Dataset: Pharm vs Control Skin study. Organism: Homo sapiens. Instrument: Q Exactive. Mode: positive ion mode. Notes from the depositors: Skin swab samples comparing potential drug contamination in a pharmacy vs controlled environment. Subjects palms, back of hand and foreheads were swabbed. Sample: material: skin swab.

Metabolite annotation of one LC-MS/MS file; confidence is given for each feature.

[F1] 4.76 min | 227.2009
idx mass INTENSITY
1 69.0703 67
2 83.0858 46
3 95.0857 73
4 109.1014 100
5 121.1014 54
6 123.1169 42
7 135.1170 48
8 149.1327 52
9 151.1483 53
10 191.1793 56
Ion C14H27O2+, likely [M+H]+ of C14H26O2; structure open. Confidence 0.93.
Assigned peaks: 69.0703 C5H9+ (C9H18O2 lost); 83.0858 C6H11+ (C8H16O2 lost); 95.0857 C7H11+ (C7H16O2 lost); 109.1014 C8H13+ (C6H14O2 lost); 121.1014 C9H13+ (C5H14O2 lost); 123.1169 C9H15+ (C5H12O2 lost); 149.1327 C11H17+ (C3H10O2 lost); 151.1483 C11H19+ (C3H8O2 lost); 191.1793 C14H23+ (2 H2O lost)

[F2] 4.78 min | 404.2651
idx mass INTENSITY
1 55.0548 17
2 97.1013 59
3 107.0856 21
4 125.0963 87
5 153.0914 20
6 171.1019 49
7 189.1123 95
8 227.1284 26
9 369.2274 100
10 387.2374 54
Ion C20H38NO7+, likely [M+NH4]+ of C20H34O7; structure open. Confidence 0.94.
Assigned peaks: 55.0548 C4H7+; 97.1013 C7H13+; 107.0856 C8H11+; 125.0963 C8H13O+; 153.0914 C9H13O2+; 171.1019 C9H15O3+; 189.1123 C9H17O4+; 227.1284 C12H19O4+ (C8H19NO3 lost); 369.2274 C20H33O6+ (H2O + NH3 lost); 387.2374 C20H35O7+ (NH3 lost)

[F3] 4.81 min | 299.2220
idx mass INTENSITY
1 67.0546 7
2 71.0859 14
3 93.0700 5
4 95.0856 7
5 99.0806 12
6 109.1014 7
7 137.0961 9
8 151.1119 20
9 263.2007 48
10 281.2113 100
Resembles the [M+H]+ spectrum of FA 18:2;O (m/z 297.2424); the precursor differs by +O -CH2. Likely C17H30O4, observed as [M+H]+. The scaffold is a hypothesis.
Assigned peaks: 93.0700 C7H9+; 95.0856 C7H11+; 99.0806 C6H11O+; 109.1014 C8H13+ (C9H18O4 lost); 137.0961 C9H13O+ (C8H18O3 lost); 151.1119 C10H15O+ (C7H16O3 lost); 263.2007 C17H27O2+ (2 H2O lost); 281.2113 C17H29O3+ (H2O lost)

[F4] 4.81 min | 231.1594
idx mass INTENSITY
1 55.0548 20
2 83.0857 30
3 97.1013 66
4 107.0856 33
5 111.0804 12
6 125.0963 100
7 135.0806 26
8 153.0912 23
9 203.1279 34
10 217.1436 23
Ion C12H23O4+, likely [M+H]+ of C12H22O4; structure open. Likely class: Fatty Acyls. Confidence 0.98.
Assigned peaks: 55.0548 C4H7+ (C8H16O4 lost); 83.0857 C6H11+ (C6H12O4 lost); 97.1013 C7H13+ (C5H10O4 lost); 107.0856 C8H11+ (C4H12O4 lost); 111.0804 C7H11O+ (C5H12O3 lost); 125.0963 C8H13O+ (C4H10O3 lost); 135.0806 C9H11O+ (C3H12O3 lost); 153.0912 C9H13O2+ (C3H10O2 lost); 203.1279 C10H19O4+ (C2H4 lost); 217.1436 C11H21O4+ (CH2 lost)

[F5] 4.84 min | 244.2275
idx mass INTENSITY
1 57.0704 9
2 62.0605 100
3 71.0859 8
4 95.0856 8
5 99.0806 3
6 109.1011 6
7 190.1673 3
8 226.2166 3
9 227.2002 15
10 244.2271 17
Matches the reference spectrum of N-lauroylethanolamine. Formula C14H29NO2, ion [M+H]+, structure C(O)CNC(=O)CCCCCCCCCCC. Chain, branch and double-bond positions are not determined. Compound class: Organic nitrogen compounds / Organonitrogen compounds.
Assigned peaks: 57.0704 C4H9+ (C10H21NO2 lost); 62.0605 C2H8NO+ (C12H22O lost); 71.0859 C5H11+ (C9H19NO2 lost); 95.0856 C7H11+ (C7H19NO2 lost); 109.1011 C8H13+ (C6H17NO2 lost); 226.2166 C14H28NO+ (H2O lost); 227.2002 C14H27O2+ (NH3 lost); 244.2271 C14H30NO2+ (precursor)

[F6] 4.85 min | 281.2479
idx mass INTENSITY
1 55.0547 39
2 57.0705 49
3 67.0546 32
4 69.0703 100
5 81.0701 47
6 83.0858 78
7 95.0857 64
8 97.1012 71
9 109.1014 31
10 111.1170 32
Composition C18H33O2+; not identified further. Likely class: Fatty Acyls. Confidence 1.00.
Assigned peaks: 55.0547 C4H7+; 57.0705 C4H9+; 67.0546 C5H7+; 69.0703 C5H9+; 81.0701 C6H9+; 83.0858 C6H11+ (C12H22O2 lost); 95.0857 C7H11+ (C11H22O2 lost); 97.1012 C7H13+ (C11H20O2 lost); 109.1014 C8H13+ (C10H20O2 lost); 111.1170 C8H15+ (C10H18O2 lost)

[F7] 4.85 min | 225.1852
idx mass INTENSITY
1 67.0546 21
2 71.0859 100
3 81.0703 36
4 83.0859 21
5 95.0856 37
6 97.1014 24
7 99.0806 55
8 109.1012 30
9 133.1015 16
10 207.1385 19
Composition C14H25O2+; not identified further. Confidence 0.99.
Assigned peaks: 67.0546 C5H7+ (C9H18O2 lost); 71.0859 C5H11+ (C9H14O2 lost); 81.0703 C6H9+ (C8H16O2 lost); 83.0859 C6H11+ (C8H14O2 lost); 95.0856 C7H11+ (C7H14O2 lost); 97.1014 C7H13+ (C7H12O2 lost); 99.0806 C6H11O+ (C8H14O lost); 109.1012 C8H13+ (C6H12O2 lost)

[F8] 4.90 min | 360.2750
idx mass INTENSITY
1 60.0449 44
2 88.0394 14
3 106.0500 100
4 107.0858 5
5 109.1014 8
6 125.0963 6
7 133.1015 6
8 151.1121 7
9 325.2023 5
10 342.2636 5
Ion C19H38NO5+, likely [M+H]+ of C19H37NO5; structure open. Likely class: Carboxylic acids and derivatives. Confidence 0.99.
Assigned peaks: 60.0449 C2H6NO+; 88.0394 C3H6NO2+; 106.0500 C3H8NO3+; 107.0858 C8H11+; 109.1014 C8H13+; 125.0963 C8H13O+; 133.1015 C10H13+; 151.1121 C10H15O+; 342.2636 C19H36NO4+ (H2O lost)
Possible structures for C19H37NO5 [M+H]+ (probability): O=C(CCCCCCCCCCCCCCCO)NC(CO)C(=O)O (in silico) 10%; 3-hydroxyhexadecanoyl serine, CCCCCCCCCCCCCC(O)CC(=O)NC(CO)C(=O)O (in silico) 4%; other 86%

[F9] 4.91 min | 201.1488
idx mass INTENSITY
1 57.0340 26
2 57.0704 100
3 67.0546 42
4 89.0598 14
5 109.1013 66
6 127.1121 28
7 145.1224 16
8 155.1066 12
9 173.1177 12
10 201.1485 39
Composition C11H21O3+; not identified further. Confidence 1.00.
Assigned peaks: 57.0340 C3H5O+ (C8H16O2 lost); 57.0704 C4H9+ (C7H12O3 lost); 67.0546 C5H7+ (C6H14O3 lost); 109.1013 C8H13+ (C3H8O3 lost); 127.1121 C8H15O+ (C3H6O2 lost); 145.1224 C8H17O2+ (C3H4O lost); 155.1066 C9H15O2+ (C2H6O lost); 173.1177 C9H17O3+ (C2H4 lost); 201.1485 C11H21O3+ (precursor)

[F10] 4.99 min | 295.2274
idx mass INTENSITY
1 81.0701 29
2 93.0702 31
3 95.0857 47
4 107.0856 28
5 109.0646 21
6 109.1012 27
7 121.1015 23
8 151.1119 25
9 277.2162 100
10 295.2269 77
Composition C18H31O3+; not identified further. Confidence 1.00.
Assigned peaks: 81.0701 C6H9+; 93.0702 C7H9+; 95.0857 C7H11+; 107.0856 C8H11+ (C10H20O3 lost); 109.0646 C7H9O+ (C11H22O2 lost); 109.1012 C8H13+ (C10H18O3 lost); 121.1015 C9H13+ (C9H18O3 lost); 151.1119 C10H15O+ (C8H16O2 lost); 277.2162 C18H29O2+ (H2O lost); 295.2269 C18H31O3+ (precursor)

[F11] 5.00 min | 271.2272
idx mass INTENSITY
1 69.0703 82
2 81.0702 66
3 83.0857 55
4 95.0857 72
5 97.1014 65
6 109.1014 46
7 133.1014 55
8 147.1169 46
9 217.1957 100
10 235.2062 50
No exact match. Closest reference: Nephrosteranic acid, CCCCCCCCCCCC1OC(=O)C(C)C1C(=O)O ([M+H]+ 299.2217), shifted by -27.9949 (-CO). So [M+H]+ of C16H30O3. Treat the relationship as a lead only.
Assigned peaks: 69.0703 C5H9+; 81.0702 C6H9+ (C10H22O3 lost); 83.0857 C6H11+ (C10H20O3 lost); 95.0857 C7H11+ (C9H20O3 lost); 97.1014 C7H13+ (C9H18O3 lost); 109.1014 C8H13+ (C8H18O3 lost); 133.1014 C10H13+ (C6H18O3 lost); 147.1169 C11H15+ (C5H16O3 lost); 217.1957 C16H25+ (3 H2O lost); 235.2062 C16H27O+ (2 H2O lost)

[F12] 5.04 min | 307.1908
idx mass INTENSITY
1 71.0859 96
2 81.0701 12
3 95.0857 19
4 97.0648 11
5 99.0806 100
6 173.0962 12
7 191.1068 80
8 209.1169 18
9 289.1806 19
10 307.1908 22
Composition C18H27O4+; not identified further. Confidence 1.00.
Assigned peaks: 71.0859 C5H11+; 81.0701 C6H9+; 95.0857 C7H11+; 97.0648 C6H9O+; 99.0806 C6H11O+; 173.0962 C12H13O+ (C6H14O3 lost); 191.1068 C12H15O2+ (C6H12O2 lost); 209.1169 C12H17O3+ (C6H10O lost); 289.1806 C18H25O3+ (H2O lost); 307.1908 C18H27O4+ (precursor)

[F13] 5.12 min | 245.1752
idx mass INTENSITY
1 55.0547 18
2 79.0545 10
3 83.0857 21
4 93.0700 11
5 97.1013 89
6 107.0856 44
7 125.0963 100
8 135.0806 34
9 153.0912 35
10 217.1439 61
Diethyl azelate, C13H24O4, [M+H]+, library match (level 2). SMILES C(CCCC(=O)OCC)CCCC(=O)OCC. (Fatty Acyls).
Assigned peaks: 83.0857 C6H11+ (C7H14O4 lost); 93.0700 C7H9+ (C6H16O4 lost); 97.1013 C7H13+ (C6H12O4 lost); 107.0856 C8H11+ (C5H14O4 lost); 125.0963 C8H13O+ (C5H12O3 lost); 217.1439 C11H21O4+ (C2H4 lost)

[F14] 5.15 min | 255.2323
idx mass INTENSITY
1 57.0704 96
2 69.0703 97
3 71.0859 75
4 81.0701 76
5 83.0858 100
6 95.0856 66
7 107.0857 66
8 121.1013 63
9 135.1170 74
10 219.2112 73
Composition C16H31O2+; not identified further. Likely class: Fatty Acyls. Confidence 1.00.
Assigned peaks: 57.0704 C4H9+ (C12H22O2 lost); 69.0703 C5H9+ (C11H22O2 lost); 71.0859 C5H11+ (C11H20O2 lost); 81.0701 C6H9+ (C10H22O2 lost); 83.0858 C6H11+ (C10H20O2 lost); 95.0856 C7H11+ (C9H20O2 lost); 107.0857 C8H11+ (C8H20O2 lost); 121.1013 C9H13+ (C7H18O2 lost); 135.1170 C10H15+ (C6H16O2 lost); 219.2112 C16H27+ (2 H2O lost)

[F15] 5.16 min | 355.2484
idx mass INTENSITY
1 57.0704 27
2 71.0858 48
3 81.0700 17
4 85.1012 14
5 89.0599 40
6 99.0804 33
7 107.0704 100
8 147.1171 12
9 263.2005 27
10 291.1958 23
Ion C20H35O5+, likely [M+H]+ of C20H34O5; structure open. Confidence 0.77.
Assigned peaks: 57.0704 C4H9+; 71.0858 C5H11+; 81.0700 C6H9+; 85.1012 C6H13+; 99.0804 C6H11O+; 107.0704 C4H11O3+; 147.1171 C11H15+; 263.2005 C17H27O2+ (C3H8O3 lost); 291.1958 C18H27O3+ (C2H8O2 lost)

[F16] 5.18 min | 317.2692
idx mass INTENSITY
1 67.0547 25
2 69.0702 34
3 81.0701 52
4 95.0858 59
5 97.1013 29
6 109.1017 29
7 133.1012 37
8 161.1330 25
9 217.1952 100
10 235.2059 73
Ion C18H37O4+, likely [M+H]+ of C18H36O4; structure open. Likely class: Fatty Acyls. Confidence 1.00.
Assigned peaks: 67.0547 C5H7+; 69.0702 C5H9+; 81.0701 C6H9+; 95.0858 C7H11+; 97.1013 C7H13+; 109.1017 C8H13+; 133.1012 C10H13+ (C8H24O4 lost); 161.1330 C12H17+ (C6H20O4 lost); 217.1952 C16H25+ (C2H12O4 lost); 235.2059 C16H27O+ (C2H10O3 lost)

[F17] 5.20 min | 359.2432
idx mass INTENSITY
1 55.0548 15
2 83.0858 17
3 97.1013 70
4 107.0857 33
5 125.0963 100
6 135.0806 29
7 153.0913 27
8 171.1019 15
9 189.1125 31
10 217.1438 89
Ion C19H35O6+, likely [M+H]+ of C19H34O6; structure open. Likely class: Fatty Acyls. Confidence 0.97.
Assigned peaks: 55.0548 C4H7+; 83.0858 C6H11+; 97.1013 C7H13+; 107.0857 C8H11+; 125.0963 C8H13O+; 135.0806 C9H11O+; 153.0913 C9H13O2+; 171.1019 C9H15O3+ (C10H20O3 lost); 189.1125 C9H17O4+ (C10H18O2 lost); 217.1438 C11H21O4+ (C8H14O2 lost)
Possible structures for C19H34O6 [M+H]+ (probability): CCOC(=O)CCCCCCCC(=O)OCCCCCCCC(=O)O (in silico) 15%; CCOC(=O)CCCCCCCOC(=O)CCCCCCCC(=O)O (in silico) 4%; other 81%

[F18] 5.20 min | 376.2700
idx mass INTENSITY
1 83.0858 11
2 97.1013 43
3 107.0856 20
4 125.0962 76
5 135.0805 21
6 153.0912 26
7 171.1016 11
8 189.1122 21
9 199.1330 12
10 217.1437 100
Ion C19H38NO6+, likely [M+NH4]+ of C19H34O6; structure open. Confidence 0.97.
Assigned peaks: 83.0858 C6H11+; 97.1013 C7H13+; 107.0856 C8H11+; 125.0962 C8H13O+; 135.0805 C9H11O+; 153.0912 C9H13O2+; 171.1016 C9H15O3+; 189.1122 C9H17O4+ (C10H21NO2 lost); 199.1330 C11H19O3+ (C8H19NO3 lost); 217.1437 C11H21O4+ (C8H17NO2 lost)
Possible structures for C19H34O6 [M+NH4]+ (probability): CCOC(=O)CCCCCCCC(=O)OCCCCCCCC(=O)O (in silico) 17%; CCOC(=O)CCCCCCCOC(=O)CCCCCCCC(=O)O (in silico) 3%; other 80%

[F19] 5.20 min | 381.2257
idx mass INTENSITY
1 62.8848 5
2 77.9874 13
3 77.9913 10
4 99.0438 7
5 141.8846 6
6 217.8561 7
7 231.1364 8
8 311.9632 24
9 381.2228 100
No confident match or formula.

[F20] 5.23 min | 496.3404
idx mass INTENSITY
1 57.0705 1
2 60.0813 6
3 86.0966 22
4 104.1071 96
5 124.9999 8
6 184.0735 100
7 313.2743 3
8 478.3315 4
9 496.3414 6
Lipid: LPC 16:0 (C24H50NO7P, [M+H]+). The spectrum gives chain length, not branching or attachment site.
Assigned peaks: 60.0813 C3H10N+; 86.0966 C5H12N+; 104.1071 C5H14NO+; 124.9999 C2H6O4P+; 184.0735 C5H15NO4P+; 496.3414 C24H51NO7P+ (precursor)

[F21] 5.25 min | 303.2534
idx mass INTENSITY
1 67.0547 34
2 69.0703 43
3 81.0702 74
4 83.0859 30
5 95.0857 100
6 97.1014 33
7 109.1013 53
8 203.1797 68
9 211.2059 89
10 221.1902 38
Ion C17H35O4+, likely [M+H]+ of C17H34O4; structure open. Likely class: Fatty Acyls. Confidence 0.98.
Assigned peaks: 67.0547 C5H7+; 69.0703 C5H9+; 81.0702 C6H9+; 83.0859 C6H11+; 95.0857 C7H11+; 97.1014 C7H13+; 109.1013 C8H13+ (C9H22O4 lost); 203.1797 C15H23+ (C2H12O4 lost); 211.2059 C14H27O+ (C3H8O3 lost); 221.1902 C15H25O+ (C2H10O3 lost)

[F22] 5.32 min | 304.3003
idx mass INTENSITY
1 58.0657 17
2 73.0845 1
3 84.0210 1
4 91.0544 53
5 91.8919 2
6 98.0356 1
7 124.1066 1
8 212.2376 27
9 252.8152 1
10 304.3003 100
Composition C21H38N+; not identified further. Likely class: Benzene and substituted derivatives. Confidence 1.00.
Assigned peaks: 58.0657 C3H8N+; 91.0544 C7H7+; 212.2376 C14H30N+ (C7H8 lost); 304.3003 C21H38N+ (precursor)

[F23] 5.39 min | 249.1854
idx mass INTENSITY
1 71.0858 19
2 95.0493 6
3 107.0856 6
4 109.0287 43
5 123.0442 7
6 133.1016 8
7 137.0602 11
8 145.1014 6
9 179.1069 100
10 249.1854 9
Composition C16H25O2+; not identified further. Confidence 0.99.
Assigned peaks: 71.0858 C5H11+ (C11H14O2 lost); 95.0493 C6H7O+ (C10H18O lost); 107.0856 C8H11+ (C8H14O2 lost); 109.0287 C6H5O2+ (C10H20 lost); 123.0442 C7H7O2+ (C9H18 lost); 133.1016 C10H13+ (C6H12O2 lost); 137.0602 C8H9O2+ (C8H16 lost); 145.1014 C11H13+ (C5H12O2 lost); 179.1069 C11H15O2+ (C5H10 lost); 249.1854 C16H25O2+ (precursor)

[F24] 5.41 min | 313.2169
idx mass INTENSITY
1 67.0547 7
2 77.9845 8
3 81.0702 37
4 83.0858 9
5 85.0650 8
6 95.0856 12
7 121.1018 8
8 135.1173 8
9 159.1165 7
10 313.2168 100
Composition C21H29O2+; not identified further. Confidence 0.99.
Assigned peaks: 67.0547 C5H7+; 81.0702 C6H9+; 83.0858 C6H11+; 85.0650 C5H9O+; 95.0856 C7H11+; 121.1018 C9H13+ (C12H16O2 lost); 135.1173 C10H15+ (C11H14O2 lost); 159.1165 C12H15+ (C9H14O2 lost); 313.2168 C21H29O2+ (precursor)

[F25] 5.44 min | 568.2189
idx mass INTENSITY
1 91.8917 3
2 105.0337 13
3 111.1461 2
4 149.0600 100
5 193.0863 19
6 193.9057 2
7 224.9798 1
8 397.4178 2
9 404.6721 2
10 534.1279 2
Ion C30H34NO10+, likely [M+NH4]+ of C30H30O10; structure open. Confidence 0.99.
Assigned peaks: 105.0337 C7H5O+; 149.0600 C9H9O2+; 193.0863 C11H13O3+
Possible structures for C30H30O10 [M+NH4]+ (probability): O=C(OCCOCCOC(=O)c1ccccc1C(=O)OCCOCCOC(=O)c1ccccc1)c1ccccc1 (in silico) 19%; other 81%

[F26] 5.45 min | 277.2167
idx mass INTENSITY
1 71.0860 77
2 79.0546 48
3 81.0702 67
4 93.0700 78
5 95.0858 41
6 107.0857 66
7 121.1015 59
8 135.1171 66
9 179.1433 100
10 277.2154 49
Composition C18H29O2+; not identified further. Confidence 1.00.
Assigned peaks: 71.0860 C5H11+; 79.0546 C6H7+ (C12H22O2 lost); 81.0702 C6H9+ (C12H20O2 lost); 93.0700 C7H9+ (C11H20O2 lost); 95.0858 C7H11+ (C11H18O2 lost); 107.0857 C8H11+ (C10H18O2 lost); 121.1015 C9H13+ (C9H16O2 lost); 135.1171 C10H15+ (C8H14O2 lost); 179.1433 C12H19O+ (C6H10O lost); 277.2154 C18H29O2+ (precursor)

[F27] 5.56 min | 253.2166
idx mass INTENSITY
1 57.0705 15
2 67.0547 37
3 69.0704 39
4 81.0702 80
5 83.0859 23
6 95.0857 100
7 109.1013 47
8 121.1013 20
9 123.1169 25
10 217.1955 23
Composition C16H29O2+; not identified further. Likely class: Fatty Acyls. Confidence 1.00.
Assigned peaks: 57.0705 C4H9+ (C12H20O2 lost); 67.0547 C5H7+ (C11H22O2 lost); 69.0704 C5H9+ (C11H20O2 lost); 81.0702 C6H9+ (C10H20O2 lost); 83.0859 C6H11+ (C10H18O2 lost); 95.0857 C7H11+ (C9H18O2 lost); 109.1013 C8H13+ (C8H16O2 lost); 121.1013 C9H13+ (C7H16O2 lost); 123.1169 C9H15+ (C7H14O2 lost); 217.1955 C16H25+ (2 H2O lost)

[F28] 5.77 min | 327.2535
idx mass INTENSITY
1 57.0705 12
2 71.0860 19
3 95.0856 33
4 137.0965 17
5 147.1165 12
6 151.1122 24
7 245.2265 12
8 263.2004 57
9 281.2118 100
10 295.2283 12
Ion C19H35O4+, likely [M+H]+ of C19H34O4; structure open. Confidence 0.88.
Assigned peaks: 57.0705 C4H9+; 71.0860 C5H11+; 95.0856 C7H11+; 137.0965 C9H13O+ (C10H22O3 lost); 147.1165 C11H15+ (C8H20O4 lost); 151.1122 C10H15O+ (C9H20O3 lost); 245.2265 C18H29+ (CH6O4 lost); 263.2004 C17H27O2+ (C2H8O2 lost); 281.2118 C17H29O3+ (C2H6O lost)

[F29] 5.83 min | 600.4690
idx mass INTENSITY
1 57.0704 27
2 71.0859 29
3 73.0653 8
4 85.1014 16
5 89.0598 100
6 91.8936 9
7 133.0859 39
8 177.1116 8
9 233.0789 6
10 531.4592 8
[M+NH4]+ of Polidocanol (C30H62O10); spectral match. CCCCCCCCCCCCOCCOCCOCCOCCOCCOCCOCCOCCOCCO Branching and double-bond position are not determined by this spectrum. Compound class: Organic oxygen compounds > Organooxygen compounds.
Assigned peaks: 57.0704 C4H9+; 71.0859 C5H11+; 73.0653 C4H9O+; 85.1014 C6H13+; 89.0598 C4H9O2+; 133.0859 C6H13O3+; 177.1116 C8H17O4+

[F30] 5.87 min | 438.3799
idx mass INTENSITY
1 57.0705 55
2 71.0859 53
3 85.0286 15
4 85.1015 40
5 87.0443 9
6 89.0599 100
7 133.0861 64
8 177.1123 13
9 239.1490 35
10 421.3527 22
Ion C23H52NO6+, likely [M+NH4]+ of C23H48O6; structure open. Likely class: Organooxygen compounds. Confidence 0.98.
Assigned peaks: 57.0705 C4H9+; 71.0859 C5H11+; 85.0286 C4H5O2+; 85.1015 C6H13+; 87.0443 C4H7O2+; 239.1490 C10H23O6+ (C13H29N lost); 421.3527 C23H49O6+ (NH3 lost)
Possible structures for C23H48O6 [M+NH4]+ (probability): 2-[2-[2-[2-(2-tridecoxyethoxy)ethoxy]ethoxy]ethoxy]ethanol, CCCCCCCCCCCCCOCCOCCOCCOCCOCCO 30%; other 70%

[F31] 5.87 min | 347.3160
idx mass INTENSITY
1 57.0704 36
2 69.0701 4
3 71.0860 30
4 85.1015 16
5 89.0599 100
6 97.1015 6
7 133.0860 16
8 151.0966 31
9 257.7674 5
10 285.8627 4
Composition C20H43O4+; not identified further. Likely class: Organooxygen compounds. Confidence 1.00.
Assigned peaks: 57.0704 C4H9+; 71.0860 C5H11+; 85.1015 C6H13+; 97.1015 C7H13+; 151.0966 C6H15O4+ (C14H28 lost)

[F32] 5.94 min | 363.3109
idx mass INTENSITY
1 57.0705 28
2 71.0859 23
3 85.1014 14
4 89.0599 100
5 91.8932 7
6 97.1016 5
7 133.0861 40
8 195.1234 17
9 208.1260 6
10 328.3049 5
Tentative: 3,6,9,12-Tetraoxatetracosan-1-ol (C20H42O5, [M+H]+), CCCCCCCCCCCCOCCOCCOCCOCCO, or a close isomer. Chain isomers are possible.
Assigned peaks: 57.0705 C4H9+; 71.0859 C5H11+; 85.1014 C6H13+; 97.1016 C7H13+; 195.1234 C8H19O5+ (C12H24 lost)

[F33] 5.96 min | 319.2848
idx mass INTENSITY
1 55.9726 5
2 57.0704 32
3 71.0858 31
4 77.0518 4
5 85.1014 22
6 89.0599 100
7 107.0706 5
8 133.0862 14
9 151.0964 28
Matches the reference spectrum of Triethylene Glycol Monododecyl Ether. Formula C18H38O4, ion [M+H]+, structure CCCCCCCCCCCCOCCOCCOCCO. Chain isomers are possible.
Assigned peaks: 57.0704 C4H9+; 71.0858 C5H11+; 85.1014 C6H13+; 107.0706 C4H11O3+; 151.0964 C6H15O4+ (C12H24 lost)

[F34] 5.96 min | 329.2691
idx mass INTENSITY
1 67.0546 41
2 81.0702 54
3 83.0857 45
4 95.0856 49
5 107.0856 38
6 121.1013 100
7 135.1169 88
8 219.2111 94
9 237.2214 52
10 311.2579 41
Ion C19H37O4+, likely [M+H]+ of C19H36O4; structure open. Likely class: Glycerolipids. Confidence 0.97.
Assigned peaks: 67.0546 C5H7+; 81.0702 C6H9+; 83.0857 C6H11+; 95.0856 C7H11+; 107.0856 C8H11+; 121.1013 C9H13+; 135.1169 C10H15+ (C9H22O4 lost); 219.2111 C16H27+ (C3H10O4 lost); 237.2214 C16H29O+ (C3H8O3 lost); 311.2579 C19H35O3+ (H2O lost)

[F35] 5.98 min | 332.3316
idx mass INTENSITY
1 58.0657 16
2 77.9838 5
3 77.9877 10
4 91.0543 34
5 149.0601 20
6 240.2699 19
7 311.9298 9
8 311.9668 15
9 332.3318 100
[M]+ of C23H42N: Benzyl-dimethyl-tetradecylammonium, CCCCCCCCCCCCCC[N+](C)(C)Cc1ccccc1, or an isomer much like it. Likely class: Benzene and substituted derivatives. Confidence 0.95.
Assigned peaks: 58.0657 C3H8N+; 91.0543 C7H7+; 240.2699 C16H34N+ (C7H8 lost); 332.3318 C23H42N+ (precursor)
Possible structures for C23H42N [M]+ (probability): Benzyl-dimethyl-tetradecylammonium, CCCCCCCCCCCCCC[N+](C)(C)Cc1ccccc1 95%; other 5%

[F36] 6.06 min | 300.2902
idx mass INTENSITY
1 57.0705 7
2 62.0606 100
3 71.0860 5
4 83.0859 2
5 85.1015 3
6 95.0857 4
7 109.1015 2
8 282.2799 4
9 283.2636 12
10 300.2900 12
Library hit: Palmitoylethanolamide; C18H37NO2; [M+H]+; C(CCCCCC)CCCCCCCCC(=O)NCCO. In shorthand, NAE 16:0. The spectrum does not place double bonds or branches. (Organic acids and derivatives > Carboximidic acids and derivatives).
Assigned peaks: 57.0705 C4H9+; 62.0606 C2H8NO+; 71.0860 C5H11+; 83.0859 C6H11+; 85.1015 C6H13+; 95.0857 C7H11+; 109.1015 C8H13+ (C10H25NO2 lost); 282.2799 C18H36NO+ (H2O lost); 283.2636 C18H35O2+ (NH3 lost); 300.2900 C18H38NO2+ (precursor)

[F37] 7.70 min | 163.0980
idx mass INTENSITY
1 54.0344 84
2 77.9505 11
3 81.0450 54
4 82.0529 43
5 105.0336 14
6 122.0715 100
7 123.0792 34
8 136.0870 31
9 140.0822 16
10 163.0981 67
Composition C8H11N4+; not identified further. Confidence 1.00.
Assigned peaks: 54.0344 C3H4N+ (C5H7N3 lost); 81.0450 C4H5N2+ (C4H6N2 lost); 122.0715 C6H8N3+ (C2H3N lost); 136.0870 C7H10N3+ (HCN lost); 163.0981 C8H11N4+ (precursor)

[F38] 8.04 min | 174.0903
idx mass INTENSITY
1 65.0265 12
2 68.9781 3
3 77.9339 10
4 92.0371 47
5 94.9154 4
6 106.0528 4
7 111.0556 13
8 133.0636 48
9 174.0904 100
Unknown.
